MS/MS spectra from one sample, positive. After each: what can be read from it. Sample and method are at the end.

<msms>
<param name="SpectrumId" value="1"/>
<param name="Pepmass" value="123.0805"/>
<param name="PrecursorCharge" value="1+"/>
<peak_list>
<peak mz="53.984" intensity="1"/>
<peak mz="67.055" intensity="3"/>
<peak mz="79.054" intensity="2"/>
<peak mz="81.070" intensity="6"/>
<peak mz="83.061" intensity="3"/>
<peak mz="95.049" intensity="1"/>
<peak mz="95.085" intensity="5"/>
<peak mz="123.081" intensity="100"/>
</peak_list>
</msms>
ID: Likely formula C8H10O ([M+H]+, ion C8H11O+). Likely class: Phenols. RT 11.4 min.
Annotated peaks: m/z 67.055 C5H7+ (C3H4O lost) | m/z 79.054 C6H7+ (C2H4O lost) | m/z 81.070 C6H9+ (C2H2O lost) | m/z 95.049 C6H7O+ (C2H4 lost) | m/z 95.085 C7H11+ (CO lost) | m/z 123.081 C8H11O+ (precursor)
Structure candidates for C8H10O [M+H]+, most likely first: 0.08 3,4-Xylenol, Cc1ccc(O)cc1C | 0.06 2,6-Xylenol, Cc1cccc(C)c1O | 0.05 4-Ethylphenol, CCc1ccc(O)cc1 | 0.04 2,4-dimethylphenol, Cc1ccc(O)c(C)c1 | 0.04 2,3-dimethylphenol, Cc1cccc(O)c1C | 0.73 other

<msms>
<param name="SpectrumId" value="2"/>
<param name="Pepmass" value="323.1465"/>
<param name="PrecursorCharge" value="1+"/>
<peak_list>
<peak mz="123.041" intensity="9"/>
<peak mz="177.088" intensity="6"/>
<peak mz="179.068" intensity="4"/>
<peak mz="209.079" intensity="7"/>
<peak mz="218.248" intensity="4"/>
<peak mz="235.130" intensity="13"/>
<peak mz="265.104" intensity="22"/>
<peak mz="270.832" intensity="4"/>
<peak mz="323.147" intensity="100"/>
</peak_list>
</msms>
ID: Likely formula C15H24O6 ([M+Na]+, ion C15H24NaO6+). RT 9.3 min.
Annotated peaks: m/z 123.041 C5H8NaO2+ | m/z 177.088 C9H14NaO2+ | m/z 179.068 C8H12NaO3+ | m/z 209.079 C9H14NaO4+ | m/z 235.130 C12H20NaO3+ (C3H4O3 lost) | m/z 265.104 C12H18NaO5+ (C3H6O lost) | m/z 323.147 C15H24NaO6+ (precursor)

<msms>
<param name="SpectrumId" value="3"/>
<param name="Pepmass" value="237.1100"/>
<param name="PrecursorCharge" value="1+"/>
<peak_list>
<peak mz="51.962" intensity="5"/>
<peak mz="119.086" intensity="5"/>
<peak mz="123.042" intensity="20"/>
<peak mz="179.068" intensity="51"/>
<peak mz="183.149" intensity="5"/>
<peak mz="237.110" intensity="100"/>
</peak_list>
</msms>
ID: The ion is C11H18NaO4+. RT 8.4 min.
Annotated peaks: m/z 119.086 C9H11+ | m/z 123.042 C5H8NaO2+ | m/z 179.068 C8H12NaO3+ (C3H6O lost) | m/z 237.110 C11H18NaO4+ (precursor)

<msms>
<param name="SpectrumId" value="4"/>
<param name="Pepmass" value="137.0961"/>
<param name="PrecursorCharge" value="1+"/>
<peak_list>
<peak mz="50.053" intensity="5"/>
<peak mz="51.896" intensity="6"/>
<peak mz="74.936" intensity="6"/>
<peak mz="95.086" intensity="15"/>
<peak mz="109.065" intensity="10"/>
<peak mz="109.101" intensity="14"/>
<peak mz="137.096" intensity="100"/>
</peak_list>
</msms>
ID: The ion is C9H13O+. RT 9.8 min.
Annotated peaks: m/z 95.086 C7H11+ (C2H2O lost) | m/z 109.065 C7H9O+ (C2H4 lost) | m/z 109.101 C8H13+ (CO lost) | m/z 137.096 C9H13O+ (precursor)
Structure candidates for C9H12O [M+H]+, most likely first: 0.17 1-cyclopropylcyclopent-2-ene-1-carbaldehyde, O=CC1(C2CC2)C=CCC1 | 0.10 spiro[2.5]oct-7-ene-7-carbaldehyde, O=CC1=CC2(CCC1)CC2 | 0.07 5-ethenyl-2-methylcyclopentene-1-carbaldehyde, C=CC1CCC(C)=C1C=O | 0.66 other

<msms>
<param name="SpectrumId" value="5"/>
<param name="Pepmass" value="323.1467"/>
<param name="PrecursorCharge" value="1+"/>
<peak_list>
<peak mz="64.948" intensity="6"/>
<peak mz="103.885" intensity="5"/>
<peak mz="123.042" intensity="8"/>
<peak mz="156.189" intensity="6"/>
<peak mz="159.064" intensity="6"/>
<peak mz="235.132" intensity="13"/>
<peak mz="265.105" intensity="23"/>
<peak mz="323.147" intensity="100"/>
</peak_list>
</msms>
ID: Likely formula C15H24O6 ([M+Na]+, ion C15H24NaO6+). RT 10.8 min.
Annotated peaks: m/z 123.042 C5H8NaO2+ | m/z 159.064 C7H11O4+ | m/z 265.105 C12H18NaO5+ (C3H6O lost) | m/z 323.147 C15H24NaO6+ (precursor)

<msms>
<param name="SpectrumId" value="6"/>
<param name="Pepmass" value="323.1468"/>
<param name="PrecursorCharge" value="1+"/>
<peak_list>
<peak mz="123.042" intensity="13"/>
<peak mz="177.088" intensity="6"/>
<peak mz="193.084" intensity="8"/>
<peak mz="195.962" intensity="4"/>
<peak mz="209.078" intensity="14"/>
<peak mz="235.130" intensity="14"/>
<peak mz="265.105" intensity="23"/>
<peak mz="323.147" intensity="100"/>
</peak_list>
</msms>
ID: Likely formula C15H24O6 ([M+Na]+, ion C15H24NaO6+). RT 8.3 min.
Annotated peaks: m/z 123.042 C5H8NaO2+ | m/z 177.088 C9H14NaO2+ | m/z 193.084 C9H14NaO3+ | m/z 209.078 C9H14NaO4+ | m/z 235.130 C12H20NaO3+ (C3H4O3 lost) | m/z 265.105 C12H18NaO5+ (C3H6O lost) | m/z 323.147 C15H24NaO6+ (precursor)

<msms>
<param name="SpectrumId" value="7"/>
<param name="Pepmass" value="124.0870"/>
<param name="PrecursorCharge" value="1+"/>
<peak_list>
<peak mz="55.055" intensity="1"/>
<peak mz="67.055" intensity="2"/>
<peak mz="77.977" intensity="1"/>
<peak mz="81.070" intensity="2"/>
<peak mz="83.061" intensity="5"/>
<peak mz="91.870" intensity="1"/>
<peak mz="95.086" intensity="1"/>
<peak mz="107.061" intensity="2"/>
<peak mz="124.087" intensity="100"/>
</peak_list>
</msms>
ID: The ion is C6H10N3+. Likely class: Diazines. RT 11.4 min.
Annotated peaks: m/z 55.055 C4H7+ (C2H3N3 lost) | m/z 67.055 C5H7+ (CH3N3 lost) | m/z 83.061 C4H7N2+ (C2H3N lost) | m/z 107.061 C6H7N2+ (NH3 lost) | m/z 124.087 C6H10N3+ (precursor)

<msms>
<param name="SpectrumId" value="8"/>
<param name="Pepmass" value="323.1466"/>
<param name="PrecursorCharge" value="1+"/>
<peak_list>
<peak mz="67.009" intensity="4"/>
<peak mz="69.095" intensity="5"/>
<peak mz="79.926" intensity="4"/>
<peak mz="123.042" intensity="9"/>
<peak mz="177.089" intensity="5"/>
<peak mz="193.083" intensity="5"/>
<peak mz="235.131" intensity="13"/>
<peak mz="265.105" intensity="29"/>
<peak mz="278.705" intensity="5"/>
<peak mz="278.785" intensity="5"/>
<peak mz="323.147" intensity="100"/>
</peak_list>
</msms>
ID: Likely formula C15H24O6 ([M+Na]+, ion C15H24NaO6+). RT 10.3 min.
Annotated peaks: m/z 123.042 C5H8NaO2+ | m/z 177.089 C9H14NaO2+ | m/z 193.083 C9H14NaO3+ | m/z 235.131 C12H20NaO3+ (C3H4O3 lost) | m/z 265.105 C12H18NaO5+ (C3H6O lost) | m/z 323.147 C15H24NaO6+ (precursor)

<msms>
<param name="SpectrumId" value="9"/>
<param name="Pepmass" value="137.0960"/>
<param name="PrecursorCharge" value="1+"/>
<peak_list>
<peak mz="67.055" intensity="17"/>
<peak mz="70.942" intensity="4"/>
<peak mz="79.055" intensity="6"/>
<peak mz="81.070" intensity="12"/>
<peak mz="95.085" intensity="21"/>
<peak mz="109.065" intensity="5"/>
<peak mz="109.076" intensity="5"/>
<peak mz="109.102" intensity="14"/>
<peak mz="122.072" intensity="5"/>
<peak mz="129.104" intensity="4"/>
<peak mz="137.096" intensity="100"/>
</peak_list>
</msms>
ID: Formula only (level 4): ion C9H13O+; adduct uncertain. RT 9.3 min.
Annotated peaks: m/z 67.055 C5H7+ (C4H6O lost) | m/z 79.055 C6H7+ (C3H6O lost) | m/z 81.070 C6H9+ (C3H4O lost) | m/z 95.085 C7H11+ (C2H2O lost) | m/z 109.065 C7H9O+ (C2H4 lost) | m/z 109.102 C8H13+ (CO lost) | m/z 122.072 C8H10O+• | m/z 137.096 C9H13O+ (precursor)

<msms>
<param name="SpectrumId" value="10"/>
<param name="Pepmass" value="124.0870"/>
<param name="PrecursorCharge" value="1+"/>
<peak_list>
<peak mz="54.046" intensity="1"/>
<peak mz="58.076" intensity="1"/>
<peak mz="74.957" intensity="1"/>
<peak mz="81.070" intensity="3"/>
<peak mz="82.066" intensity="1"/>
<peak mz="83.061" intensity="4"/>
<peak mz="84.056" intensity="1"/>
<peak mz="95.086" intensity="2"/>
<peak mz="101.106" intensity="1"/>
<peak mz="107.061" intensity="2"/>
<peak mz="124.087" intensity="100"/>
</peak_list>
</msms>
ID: The ion is C6H10N3+. RT 10.6 min.
Annotated peaks: m/z 82.066 C5H8N+ (CH2N2 lost) | m/z 83.061 C4H7N2+ (C2H3N lost) | m/z 84.056 C3H6N3+ (C3H4 lost) | m/z 107.061 C6H7N2+ (NH3 lost) | m/z 124.087 C6H10N3+ (precursor)

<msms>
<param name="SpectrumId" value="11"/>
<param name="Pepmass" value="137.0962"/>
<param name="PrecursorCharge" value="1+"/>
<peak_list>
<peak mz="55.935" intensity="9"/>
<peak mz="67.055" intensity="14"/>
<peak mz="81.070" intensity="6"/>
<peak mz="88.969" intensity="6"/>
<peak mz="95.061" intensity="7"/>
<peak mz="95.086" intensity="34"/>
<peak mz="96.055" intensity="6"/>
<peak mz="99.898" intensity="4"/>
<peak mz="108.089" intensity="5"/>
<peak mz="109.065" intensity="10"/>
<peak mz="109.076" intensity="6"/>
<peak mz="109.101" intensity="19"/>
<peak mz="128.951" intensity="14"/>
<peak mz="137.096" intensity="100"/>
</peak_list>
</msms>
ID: The ion is C9H13O+. RT 8.7 min.
Annotated peaks: m/z 67.055 C5H7+ (C4H6O lost) | m/z 81.070 C6H9+ (C3H4O lost) | m/z 95.086 C7H11+ (C2H2O lost) | m/z 109.065 C7H9O+ (C2H4 lost) | m/z 109.101 C8H13+ (CO lost) | m/z 137.096 C9H13O+ (precursor)

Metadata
MS platform: Q Exactive
This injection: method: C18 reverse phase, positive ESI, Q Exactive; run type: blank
Title: SD Zoo - Rhino fecal samples 2019
